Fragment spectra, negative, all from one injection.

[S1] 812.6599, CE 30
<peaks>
812.662 460 <precursor>
651.612 50
650.610 513 <C41H80NO4->
633.602 102
632.599 999 <C41H78NO3->
408.385 186 <C26H50NO2->
383.353 90 <C24H47O3->
365.343 42 <C24H45O2->
337.348 134 <C23H45O->
294.243 46 <C18H32NO2->
266.249 171 <C17H32NO->
225.222 64 <C15H29O->
179.056 106 <C6H11O6->
161.046 52 <C6H9O5->
143.035 53 <C6H7O4->
131.035 47 <C5H7O4->
119.035 478 <C4H7O4->
113.024 316 <C5H5O3->
101.024 581 <C4H5O3->
89.024 624 <C3H5O3->
</peaks>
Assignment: Lipid HexCer 41:1;O3 (C47H91NO9, [M-H]-); chains and positions are not fixed. tR 17.4 min.

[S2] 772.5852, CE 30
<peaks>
772.586 109 <precursor>
522.356 46 <C26H53NO7P->
325.311 317 <C21H41O2->
295.264 58 <C19H35O2->
281.249 42 <C18H33O2->
268.235 50
267.233 999 <C17H31O2->
140.012 41 <C2H7NO4P->
</peaks>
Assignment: phosphatidylethanolamine; PE 17:1_21:0; C43H84NO8P; [M-H]-. tR 17.4 min.

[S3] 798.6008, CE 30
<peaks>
798.601 88 <precursor>
536.373 47 <C27H55NO7P->
339.327 321 <C22H43O2->
280.236 62
279.233 999 <C18H31O2->
</peaks>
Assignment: Level 3: PE 18:2_22:0 | C45H86NO8P | [M-H]-. tR 17.4 min.

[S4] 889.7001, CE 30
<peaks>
816.667 192
815.665 999 <C46H92N2O7P- (loss of C3H6O2)>
168.043 461 <C4H11NO4P->
</peaks>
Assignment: Lipid SM 42:1;O3 (C47H95N2O7P, [M+CH3COO]-); chains and positions are not fixed. tR 17.5 min.

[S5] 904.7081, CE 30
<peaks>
845.693 102
844.687 662 <C48H94NO10- (loss of C2H4O2)>
682.636 208 <C42H84NO5->
664.625 72 <C42H82NO4->
453.414 88
452.410 999 <C28H54NO3->
397.369 117 <C25H49O3->
351.362 54
281.249 70 <C18H33O2->
179.056 139 <C6H11O6->
161.046 56 <C6H9O5->
143.036 60 <C6H7O4->
119.035 377 <C4H7O4->
113.024 186 <C5H5O3->
101.024 327 <C4H5O3->
</peaks>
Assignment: Likely formula C48H95NO10 ([M+CH3COO]-, ion C50H98NO12-). tR 17.5 min.

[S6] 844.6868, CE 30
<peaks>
844.687 236 <precursor>
682.637 165 <C42H84NO5->
664.630 43
453.417 90
452.411 999 <C28H54NO3->
397.368 102 <C25H49O3->
351.362 112 <C24H47O->
179.056 101 <C6H11O6->
161.046 46 <C6H9O5->
143.036 48 <C6H7O4->
119.035 400 <C4H7O4->
113.024 180 <C5H5O3->
101.024 413 <C4H5O3->
89.024 424 <C3H5O3->
</peaks>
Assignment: Likely formula C48H95NO10 ([M-H]-, ion C48H94NO10-). tR 17.5 min.

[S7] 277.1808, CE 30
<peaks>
277.182 794 <precursor>
218.212 269
118.967 267
59.014 999 <C2H3O2->
</peaks>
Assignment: Ion formula C17H25O3-; adduct and structure open. tR 17.6 min.

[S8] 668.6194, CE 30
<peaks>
668.620 999 <precursor>
650.607 27 <C41H80NO4- (loss of H2O)>
636.591 14
632.604 16
438.395 134 <C27H52NO3->
427.400 13
426.395 169 <C26H52NO3->
424.381 15
408.385 30 <C26H50NO2->
384.356 16
383.353 284 <C24H47O3->
382.369 57 <C24H48NO2->
365.341 20 <C24H45O2->
337.347 89 <C23H45O->
302.270 14 <C17H36NO3->
270.244 30 <C16H32NO2->
253.217 66 <C16H29O2->
241.218 50 <C15H29O2->
88.040 12 <C3H6NO2->
</peaks>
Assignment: Ion formula C41H82NO5-; adduct and structure open. Class: Sphingolipids. tR 17.7 min.

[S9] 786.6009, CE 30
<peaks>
786.603 102 <precursor>
522.356 40 <C26H53NO7P->
325.311 335 <C21H41O2->
295.264 44 <C19H35O2->
282.252 44
281.249 999 <C18H33O2->
140.012 41 <C2H7NO4P->
</peaks>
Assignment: Level 3: PE 18:1_21:0 | C44H86NO8P | [M-H]-. tR 17.7 min.

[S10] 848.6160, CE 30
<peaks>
550.672 174
370.117 183
367.359 762 <C24H47O2->
361.132 274
301.218 999
168.044 543 <C4H11NO4P->
</peaks>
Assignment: Likely formula C49H88NO8P ([M-H]-, ion C49H87NO8P-). Class: Glycerophospholipids. tR 17.7 min.

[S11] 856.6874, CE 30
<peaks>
796.665 280 <C47H90NO8- (loss of C2H4O2)>
723.319 138
634.615 999 <C41H80NO3->
589.205 126
392.393 163
265.953 149
179.057 193 <C6H11O6->
119.035 366 <C4H7O4->
113.024 220 <C5H5O3->
101.025 395 <C4H5O3->
</peaks>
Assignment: Likely formula C47H91NO8 ([M+CH3COO]-, ion C49H94NO10-). tR 17.7 min.

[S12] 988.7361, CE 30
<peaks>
988.734 697 <precursor>
684.222 177
389.332 127
339.328 163
305.250 200
301.217 999 <C20H29O2->
269.249 656 <C17H33O2->
257.229 237
212.970 123
</peaks>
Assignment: Likely formula C58H104NO9P ([M-H]-, ion C58H103NO9P-). Class: Glycerophospholipids. tR 17.7 min.
Possible structures for C58H104NO9P [M-H]- (probability): CCC=CCC=CCC=CCC=CCC=CCCCC(=O)OC(COC(=O)CCCCCCCCCCCCCCCC)COP(=O)(O)OCCNC(=O)CCCCCCCCCCCCCCC, p=9%; CCC=CCC=CCC=CCC=CCC=CCCCC(=O)OCC(COP(=O)(O)OCCNC(=O)CCCCCCCCCCCCCCC)OC(=O)CCCCCCCCCCCCCCCC, p=5%; none of these, p=86%

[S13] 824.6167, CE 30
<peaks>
824.616 108 <precursor>
536.374 54
339.327 381 <C22H43O2->
306.251 60
305.249 999 <C20H33O2->
140.012 42 <C2H7NO4P->
</peaks>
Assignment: Fragments are those of a phosphatidylethanolamine. Mass fits PE 20:3_22:0, C47H88NO8P, as [M-H]-. tR 17.7 min.

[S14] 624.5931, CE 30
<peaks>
624.593 999 <precursor>
607.589 18
606.583 52 <C39H76NO3- (loss of H2O)>
592.566 34 <C38H74NO3- (loss of CH4O)>
527.053 16
380.353 89 <C24H46NO2->
362.340 25
355.320 33
337.311 32 <C22H41O2->
309.317 69 <C21H41O->
297.977 16
286.275 101 <C17H36NO2->
268.265 41 <C17H34NO->
255.013 16
254.249 47 <C16H32NO->
171.078 23
</peaks>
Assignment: Ion formula C39H78NO4-; adduct and structure open. Class: Sphingolipids. tR 17.7 min.

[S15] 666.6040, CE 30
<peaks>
607.587 149
606.583 999 <C39H76NO3- (loss of C2H4O2)>
576.573 106 <C38H74NO2- (loss of C3H6O3)>
574.557 61 <C38H72NO2- (loss of C3H8O3)>
380.353 57 <C24H46NO2->
364.358 349 <C24H46NO->
339.326 54 <C22H43O2->
338.343 88 <C22H44NO->
321.316 80 <C22H41O->
249.222 92 <C17H29O->
223.207 99 <C15H27O->
</peaks>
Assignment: Ion formula C41H80NO5-; adduct and structure open. Class: Sphingolipids. tR 17.7 min.

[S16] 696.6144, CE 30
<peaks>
637.597 165
636.594 999 <C40H78NO4- (loss of C2H4O2)>
588.573 54 <C39H74NO2->
394.369 69 <C25H48NO2->
323.332 45 <C22H43O->
254.249 44 <C16H32NO->
</peaks>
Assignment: Ion formula C42H82NO6-; adduct and structure open. tR 17.8 min.

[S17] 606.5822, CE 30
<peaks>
606.583 999 <precursor>
576.573 230 <C38H74NO2- (loss of CH2O)>
574.557 150 <C38H72NO2- (loss of CH4O)>
558.562 105 <C38H72NO- (loss of CH4O2)>
380.353 155 <C24H46NO2->
365.362 69
364.358 930 <C24H46NO->
339.326 135 <C22H43O2->
338.343 226 <C22H44NO->
321.316 230 <C22H41O->
254.249 44 <C16H32NO->
249.222 207 <C17H29O->
223.207 277 <C15H27O->
</peaks>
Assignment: Ion formula C39H76NO3-; adduct and structure open. Class: Sphingolipids. tR 17.8 min.

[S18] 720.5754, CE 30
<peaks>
112.985 999 <C2F3O2->
83.025 195
</peaks>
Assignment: Ion formula C41H77F3NO5-; adduct and structure open. Class: Sphingolipids. Another ion of the same compound would help confirm this. tR 17.8 min.

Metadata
Organism: Caenorhabditis elegans
Acquired on: Thermo Orbitrap ID-X Tribrid
Method: negative mode lipidomics, C18
Material: whole worms (day 1 adults)
Time: day 1 adult
Medium: NGM plates with OP50, 51 mM NaCl
Genotype: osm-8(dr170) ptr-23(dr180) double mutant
This injection: sample source: C.Elegans tissue
Dataset: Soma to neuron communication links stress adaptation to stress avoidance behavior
